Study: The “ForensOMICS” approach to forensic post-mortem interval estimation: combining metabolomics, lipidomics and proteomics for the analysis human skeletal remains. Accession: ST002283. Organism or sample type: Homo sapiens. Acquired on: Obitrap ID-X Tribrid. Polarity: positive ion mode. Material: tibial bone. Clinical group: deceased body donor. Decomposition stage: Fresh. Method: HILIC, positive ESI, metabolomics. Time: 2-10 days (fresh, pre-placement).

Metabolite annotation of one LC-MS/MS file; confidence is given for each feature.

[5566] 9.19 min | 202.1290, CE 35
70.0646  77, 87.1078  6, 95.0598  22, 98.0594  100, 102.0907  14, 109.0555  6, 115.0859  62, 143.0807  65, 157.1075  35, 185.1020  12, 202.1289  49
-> C7H16N5O2+; most likely C7H15N5O2 as [M+H]+. No structure assigned. Class: Carboxylic acids and derivatives. Confidence 0.97.
Peaks:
70.0646: C4H8N+
95.0598: C5H7N2+
98.0594: C5H8NO+
102.0907: C5H12NO+
115.0859: C5H11N2O+ loss of C2H5N3O
143.0807: C6H11N2O2+ loss of CH5N3
157.1075: C6H13N4O+ loss of CH3NO
185.1020: C7H13N4O2+ loss of NH3
202.1289: C7H16N5O2+ precursor
Structure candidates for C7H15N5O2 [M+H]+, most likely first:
NC(N)=NCCCC(N)C(=O)NC=O (in silico) 0.08
5-(diaminomethylideneamino)-2-formamidopentanamide, NC(=O)C(CCCN=C(N)N)NC=O (in silico) 0.07
2-(diaminomethylideneamino)-5-formamidopentanamide, NC(=O)C(CCCNC=O)N=C(N)N 0.03
not listed 0.82

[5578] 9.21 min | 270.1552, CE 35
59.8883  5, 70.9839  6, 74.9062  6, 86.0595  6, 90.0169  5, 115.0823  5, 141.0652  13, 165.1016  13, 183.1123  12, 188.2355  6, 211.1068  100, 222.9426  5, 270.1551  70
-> C11H20N5O3+; most likely C11H19N5O3 as [M+H]+. No structure assigned. Confidence 0.92.
Peaks:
86.0595: C4H8NO+
141.0652: C6H9N2O2+
165.1016: C9H13N2O+
183.1123: C9H15N2O2+ loss of C2H5N3O
211.1068: C10H15N2O3+ loss of CH5N3
270.1551: C11H20N5O3+ precursor

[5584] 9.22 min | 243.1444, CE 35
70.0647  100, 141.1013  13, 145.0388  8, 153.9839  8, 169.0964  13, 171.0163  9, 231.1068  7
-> C10H19N4O3+; most likely C10H18N4O3 as [M+H]+. No structure assigned. Class: Carboxylic acids and derivatives. Confidence 0.98.
Peaks:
70.0647: C4H8N+
141.1013: C7H13N2O+
169.0964: C8H13N2O2+ loss of C2H6N2O
Structure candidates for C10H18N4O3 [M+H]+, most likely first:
CC(NC(=O)C1CCCN1)C(=O)NCC(N)=O (in silico) 0.23
not listed 0.77
